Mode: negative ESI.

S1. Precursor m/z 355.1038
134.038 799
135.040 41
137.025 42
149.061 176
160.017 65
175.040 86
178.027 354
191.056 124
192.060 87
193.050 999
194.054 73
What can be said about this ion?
Feruloyl Hexoside, COc1cc(C=CC(=O)OC2OC(CO)C(O)C(O)C2O)ccc1O or a close isomer (C16H20O9, [M-H]-). Likely class: Cinnamic acids and derivatives. Collision energy 27.5.
Ranked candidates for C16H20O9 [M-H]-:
- Feruloyl Hexoside, COc1cc(C=CC(=O)OC2OC(CO)C(O)C(O)C2O)ccc1O, p=0.41
- not listed, p=0.59
Fragment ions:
- 134.038 = C8H6O2-•
- 137.025 = C7H5O3-
- 149.061 = C9H9O2-
- 175.040 = C10H7O3-
- 178.027 = C9H6O4-•
- 191.056 = C7H11O6-
- 193.050 = C10H9O4-

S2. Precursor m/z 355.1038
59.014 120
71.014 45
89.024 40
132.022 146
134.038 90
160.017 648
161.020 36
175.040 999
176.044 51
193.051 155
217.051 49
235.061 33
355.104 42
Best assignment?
Likely formula C16H20O9 ([M-H]-, ion C16H19O9-). Likely class: Cinnamic acids and derivatives. Collision energy 27.5.
Ranked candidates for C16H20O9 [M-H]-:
- COc1cc(C=CC(=O)OC2C(O)OC(CO)C(O)C2O)ccc1O, p=0.47
- HY-N2723, COc1cc(C=CC(=O)OCC2OC(O)C(O)C(O)C2O)ccc1O, p=0.04
- Feruloyl Hexoside, COc1cc(C=CC(=O)OC2OC(CO)C(O)C(O)C2O)ccc1O, p=0.04
- not listed, p=0.45
Fragment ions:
- 59.014 = C2H3O2-
- 71.014 = C3H3O2-
- 89.024 = C3H5O3-
- 175.040 = C10H7O3-
- 193.051 = C10H9O4-
- 217.051 = C12H9O4-
- 355.104 = C16H19O9- (precursor)

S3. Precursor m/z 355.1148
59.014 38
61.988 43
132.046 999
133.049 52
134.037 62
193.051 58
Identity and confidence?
Ion C15H19N2O8-; neutral C15H20N2O8, RDBE 7; structure open. Collision energy 27.5.
Fragment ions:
- 132.046 = C8H6NO-
- 193.051 = C10H9O4-

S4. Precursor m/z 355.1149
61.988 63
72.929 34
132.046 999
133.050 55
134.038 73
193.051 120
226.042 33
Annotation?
Unassigned. Collision energy 27.5.

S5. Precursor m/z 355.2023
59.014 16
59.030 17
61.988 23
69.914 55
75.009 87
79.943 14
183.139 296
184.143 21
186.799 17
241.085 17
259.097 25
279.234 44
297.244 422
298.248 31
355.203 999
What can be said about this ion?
Unknown. Collision energy 27.5.

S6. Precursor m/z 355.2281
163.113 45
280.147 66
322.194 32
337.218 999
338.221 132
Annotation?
Likely formula C23H32O3 ([M-H]-, ion C23H31O3-). Likely class: Benzene and substituted derivatives. Collision energy 27.5.
Ranked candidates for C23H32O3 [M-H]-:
- Cc1cc(O)c(C(C)(C)C)cc1C(O)c1cc(C(C)(C)C)c(O)cc1C (in silico), p=0.15
- Cc1cc(C(O)c2cc(C)c(O)c(C(C)(C)C)c2)cc(C(C)(C)C)c1O (in silico), p=0.03
- not listed, p=0.82
Fragment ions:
- 163.113 = C11H15O-
- 337.218 = C23H29O2-

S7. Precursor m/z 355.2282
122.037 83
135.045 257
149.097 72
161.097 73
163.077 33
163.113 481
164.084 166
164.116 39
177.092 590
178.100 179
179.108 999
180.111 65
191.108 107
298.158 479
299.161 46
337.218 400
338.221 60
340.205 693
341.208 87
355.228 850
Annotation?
Likely formula C23H32O3 ([M-H]-, ion C23H31O3-). Collision energy 27.5.
Fragment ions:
- 135.045 = C8H7O2-
- 149.097 = C10H13O-
- 161.097 = C11H13O-
- 163.113 = C11H15O-
- 164.084 = C10H12O2-•
- 177.092 = C11H13O2-
- 178.100 = C11H14O2-•
- 179.108 = C11H15O2-
- 191.108 = C12H15O2-
- 298.158 = C19H22O3-•
- 337.218 = C23H29O2-
- 340.205 = C22H28O3-•
- 355.228 = C23H31O3- (precursor)

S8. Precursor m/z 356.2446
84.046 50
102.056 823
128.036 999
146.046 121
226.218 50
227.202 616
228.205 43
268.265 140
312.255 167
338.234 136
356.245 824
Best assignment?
Composition C19H34NO5-; not identified further. Likely class: Carboxylic acids and derivatives. Collision energy 27.5.
Fragment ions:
- 84.046 = C4H6NO-
- 102.056 = C4H8NO2-
- 128.036 = C5H6NO3-
- 146.046 = C5H8NO4-
- 226.218 = C14H28NO-
- 227.202 = C14H27O2-
- 268.265 = C17H34NO-
- 312.255 = C18H34NO3-
- 338.234 = C19H32NO4-
- 356.245 = C19H34NO5- (precursor)

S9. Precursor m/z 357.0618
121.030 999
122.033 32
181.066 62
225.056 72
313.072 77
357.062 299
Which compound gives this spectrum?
Likely formula C18H14O8 ([M-H]-, ion C18H13O8-). Collision energy 27.5.
Ranked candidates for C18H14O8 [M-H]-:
- 4-[2-(4-carboxybenzoyl)oxyethoxycarbonyl]benzoic acid, O=C(O)c1ccc(C(=O)OCCOC(=O)c2ccc(C(=O)O)cc2)cc1, p=0.30
- 3-[2-(3-carboxybenzoyl)oxyethoxycarbonyl]benzoic acid, O=C(O)c1cccc(C(=O)OCCOC(=O)c2cccc(C(=O)O)c2)c1, p=0.05
- not listed, p=0.65
Fragment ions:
- 121.030 = C7H5O2-
- 181.066 = C13H9O-
- 225.056 = C14H9O3-
- 313.072 = C17H13O6-
- 357.062 = C18H13O8- (precursor)

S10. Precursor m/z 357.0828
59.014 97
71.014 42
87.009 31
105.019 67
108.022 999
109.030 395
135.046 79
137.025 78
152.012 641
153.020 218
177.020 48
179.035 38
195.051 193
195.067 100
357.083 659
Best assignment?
Likely formula C15H18O10 ([M-H]-, ion C15H17O10-). Collision energy 27.5.
Fragment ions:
- 59.014 = C2H3O2-
- 71.014 = C3H3O2-
- 105.019 = C3H5O4-
- 108.022 = C6H4O2-•
- 109.030 = C6H5O2-
- 135.046 = C8H7O2-
- 137.025 = C7H5O3-
- 152.012 = C7H4O4-•
- 153.020 = C7H5O4-
- 177.020 = C9H5O4-
- 195.051 = C6H11O7-
- 195.067 = C10H11O4-
- 357.083 = C15H17O10- (precursor)

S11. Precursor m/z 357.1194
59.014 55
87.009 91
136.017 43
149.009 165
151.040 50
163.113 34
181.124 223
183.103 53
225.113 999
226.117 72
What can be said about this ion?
Likely formula C16H22O9 ([M-H]-, ion C16H21O9-). Collision energy 27.5.
Fragment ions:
- 59.014 = C2H3O2-
- 87.009 = C3H3O3-
- 149.009 = C4H5O6-
- 151.040 = C8H7O3-
- 181.124 = C11H17O2-
- 183.103 = C10H15O3-
- 225.113 = C12H17O4-

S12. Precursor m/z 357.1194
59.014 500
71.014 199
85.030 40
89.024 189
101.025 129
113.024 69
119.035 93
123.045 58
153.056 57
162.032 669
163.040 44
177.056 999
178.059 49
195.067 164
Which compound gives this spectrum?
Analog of Hydroxytyrosol 1-O-glucoside (OCC1OC(OCCc2ccc(O)c(O)c2)C(O)C(O)C1O); mass difference +42.0106, +C2H2O. Formula C16H22O9, [M-H]-. The scaffold is a hypothesis. Collision energy 27.5.
Fragment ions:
- 59.014 = C2H3O2-
- 71.014 = C3H3O2-
- 85.030 = C4H5O2-
- 89.024 = C3H5O3-
- 101.025 = C4H5O3-
- 113.024 = C5H5O3-
- 119.035 = C4H7O4-
- 123.045 = C7H7O2-
- 153.056 = C8H9O3-
- 177.056 = C10H9O3-
- 195.067 = C10H11O4-

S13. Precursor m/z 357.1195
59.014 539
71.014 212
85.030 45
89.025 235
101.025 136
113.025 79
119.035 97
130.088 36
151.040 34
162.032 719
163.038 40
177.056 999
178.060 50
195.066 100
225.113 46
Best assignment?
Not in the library, but it fragments like Hydroxytyrosol 1-O-glucoside (OCC1OC(OCCc2ccc(O)c(O)c2)C(O)C(O)C1O) offset by +42.0106 = +C2H2O. Formula C16H22O9, [M-H]-. The scaffold is a hypothesis. Collision energy 27.5.
Fragment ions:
- 59.014 = C2H3O2-
- 71.014 = C3H3O2-
- 85.030 = C4H5O2-
- 89.025 = C3H5O3-
- 101.025 = C4H5O3-
- 113.025 = C5H5O3-
- 119.035 = C4H7O4-
- 177.056 = C10H9O3-
- 195.066 = C10H11O4-

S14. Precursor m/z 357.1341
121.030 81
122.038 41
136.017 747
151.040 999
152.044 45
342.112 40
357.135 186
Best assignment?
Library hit: pinoresinol; C20H22O6; [M-H]-; COc1cc(C2OCC3C(c4ccc(O)c(OC)c4)OCC23)ccc1O. Compound class: Lignans, neolignans and related compounds / Furanoid lignans. Collision energy 27.5.
Fragment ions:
- 121.030 = C7H5O2- (piece *c1ccc(O)c(OC)c1)
- 136.017 = C7H4O3-•
- 151.040 = C8H7O3-
- 357.135 = C20H21O6- (precursor)

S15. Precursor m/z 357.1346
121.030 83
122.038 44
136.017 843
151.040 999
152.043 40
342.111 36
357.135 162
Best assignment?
Level 2: pinoresinol | C20H22O6 | [M-H]- | COc1cc(C2OCC3C(c4ccc(O)c(OC)c4)OCC23)ccc1O. Belongs to Lignans, neolignans and related compounds > Furanoid lignans. Collision energy 27.5.
Fragment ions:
- 121.030 = C7H5O2- (piece *c1ccc(O)c(OC)c1)
- 136.017 = C7H4O3-•
- 151.040 = C8H7O3-
- 357.135 = C20H21O6- (precursor)

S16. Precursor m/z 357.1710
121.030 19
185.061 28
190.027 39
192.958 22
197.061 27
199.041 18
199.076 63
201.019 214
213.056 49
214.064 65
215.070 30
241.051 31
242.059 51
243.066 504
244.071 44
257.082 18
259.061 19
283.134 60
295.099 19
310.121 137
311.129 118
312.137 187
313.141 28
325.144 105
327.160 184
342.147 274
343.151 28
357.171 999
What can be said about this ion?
Composition C21H25O5-; not identified further. Collision energy 27.5.
Fragment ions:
- 185.061 = C12H9O2-
- 197.061 = C13H9O2-
- 199.076 = C13H11O2-
- 213.056 = C13H9O3-
- 214.064 = C13H10O3-•
- 241.051 = C14H9O4-
- 242.059 = C14H10O4-•
- 243.066 = C14H11O4-
- 283.134 = C18H19O3-
- 310.121 = C19H18O4-•
- 311.129 = C19H19O4-
- 312.137 = C19H20O4-•
- 325.144 = C20H21O4-
- 327.160 = C20H23O4-
- 342.147 = C20H22O5-•
- 357.171 = C21H25O5- (precursor)

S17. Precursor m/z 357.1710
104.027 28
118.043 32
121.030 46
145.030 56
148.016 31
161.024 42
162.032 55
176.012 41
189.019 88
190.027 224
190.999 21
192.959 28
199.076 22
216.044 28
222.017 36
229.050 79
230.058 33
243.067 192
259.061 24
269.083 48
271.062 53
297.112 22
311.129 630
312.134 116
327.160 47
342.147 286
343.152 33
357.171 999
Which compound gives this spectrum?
Likely formula C21H26O5 ([M-H]-, ion C21H25O5-). Collision energy 27.5.
Fragment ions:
- 121.030 = C7H5O2-
- 145.030 = C9H5O2-
- 161.024 = C9H5O3-
- 190.027 = C10H6O4-•
- 229.050 = C13H9O4-
- 243.067 = C14H11O4-
- 269.083 = C16H13O4-
- 271.062 = C15H11O5-
- 311.129 = C19H19O4-
- 327.160 = C20H23O4-
- 342.147 = C20H22O5-•
- 357.171 = C21H25O5- (precursor)

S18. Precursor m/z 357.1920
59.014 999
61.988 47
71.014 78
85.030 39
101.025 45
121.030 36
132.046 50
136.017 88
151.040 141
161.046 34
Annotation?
Likely formula C18H30O7 ([M-H]-, ion C18H29O7-). Collision energy 27.5.
Fragment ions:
- 59.014 = C2H3O2-
- 71.014 = C3H3O2-
- 101.025 = C4H5O3-
- 151.040 = C8H7O3-

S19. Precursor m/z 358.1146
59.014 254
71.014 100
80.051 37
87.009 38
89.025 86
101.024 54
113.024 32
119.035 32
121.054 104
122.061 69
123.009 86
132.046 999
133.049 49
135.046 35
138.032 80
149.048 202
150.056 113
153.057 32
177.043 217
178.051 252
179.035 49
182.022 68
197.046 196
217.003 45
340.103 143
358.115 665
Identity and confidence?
Likely formula C14H19NO7 ([M+HCOO]-, ion C15H20NO9-). Collision energy 27.5.
Ranked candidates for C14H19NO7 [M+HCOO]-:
- Menisdaurin, N#CC=C1C=CC(O)CC1OC1OC(CO)C(O)C(O)C1O, p=0.21
- not listed, p=0.79
Fragment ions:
- 59.014 = C2H3O2-
- 71.014 = C3H3O2-
- 89.025 = C3H5O3-
- 101.024 = C4H5O3-
- 121.054 = C7H7NO-•
- 122.061 = C7H8NO-
- 132.046 = C8H6NO-
- 149.048 = C8H7NO2-•
- 150.056 = C8H8NO2-
- 177.043 = C9H7NO3-•
- 178.051 = C9H8NO3-
- 179.035 = C9H7O4-
- 197.046 = C9H9O5-
- 340.103 = C15H18NO8-
- 358.115 = C15H20NO9- (precursor)

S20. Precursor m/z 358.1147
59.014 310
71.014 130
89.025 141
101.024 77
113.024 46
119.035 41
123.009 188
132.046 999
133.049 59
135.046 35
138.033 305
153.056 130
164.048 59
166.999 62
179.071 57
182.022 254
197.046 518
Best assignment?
Likely formula C14H19NO7 ([M+HCOO]-, ion C15H20NO9-). Likely class: Organooxygen compounds. Collision energy 27.5.
Ranked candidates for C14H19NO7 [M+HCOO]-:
- Menisdaurin, N#CC=C1C=CC(O)CC1OC1OC(CO)C(O)C(O)C1O, p=0.21
- not listed, p=0.79
Fragment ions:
- 59.014 = C2H3O2-
- 71.014 = C3H3O2-
- 89.025 = C3H5O3-
- 101.024 = C4H5O3-
- 113.024 = C5H5O3-
- 119.035 = C4H7O4-
- 132.046 = C8H6NO-
- 138.033 = C7H6O3-•
- 153.056 = C8H9O3-
- 179.071 = C10H11O3-
- 182.022 = C8H6O5-•
- 197.046 = C9H9O5-

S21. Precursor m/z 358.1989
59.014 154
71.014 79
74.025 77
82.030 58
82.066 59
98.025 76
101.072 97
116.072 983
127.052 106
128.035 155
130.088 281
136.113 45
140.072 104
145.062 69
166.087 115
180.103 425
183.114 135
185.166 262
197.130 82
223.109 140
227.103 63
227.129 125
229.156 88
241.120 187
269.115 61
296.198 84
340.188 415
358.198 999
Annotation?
Likely formula C16H29N3O6 ([M-H]-, ion C16H28N3O6-). Collision energy 27.5.
Ranked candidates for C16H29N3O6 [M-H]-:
- Glu-Leu-Val, CC(C)CC(NC(=O)C(N)CCC(=O)O)C(=O)NC(C(=O)O)C(C)C, p=0.18
- Glu-Ile-Val, CCC(C)C(NC(=O)C(N)CCC(=O)O)C(=O)NC(C(=O)O)C(C)C, p=0.10
- not listed, p=0.72
Fragment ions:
- 59.014 = C2H3O2-
- 71.014 = C3H3O2-
- 74.025 = C2H4NO2-
- 82.030 = C4H4NO-
- 82.066 = C5H8N-
- 98.025 = C4H4NO2-
- 101.072 = C4H9N2O-
- 116.072 = C5H10NO2-
- 127.052 = C5H7N2O2-
- 128.035 = C5H6NO3-
- 130.088 = C6H12NO2-
- 136.113 = C9H14N-
- 140.072 = C7H10NO2-
- 145.062 = C5H9N2O3-
- 166.087 = C9H12NO2-
- 180.103 = C10H14NO2-
- 183.114 = C9H15N2O2-
- 185.166 = C10H21N2O-
- 197.130 = C10H17N2O2-
- 223.109 = C11H15N2O3-
- 227.103 = C10H15N2O4-
- 227.129 = C12H19O4-
- 229.156 = C11H21N2O3-
- 241.120 = C11H17N2O4-
- 269.115 = C12H17N2O5-
- 296.198 = C15H26N3O3-
- 340.188 = C16H26N3O5-
- 358.198 = C16H28N3O6- (precursor)

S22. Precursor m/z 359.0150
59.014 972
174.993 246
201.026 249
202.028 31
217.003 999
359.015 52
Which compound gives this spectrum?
Unknown. Collision energy 27.5.

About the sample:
Source given for the study: Clematis chinensis
Mass spectrometer: Q Exactive
Title: Reference metabolome of Clematis chinensis, several tissues, redundant spectra removed
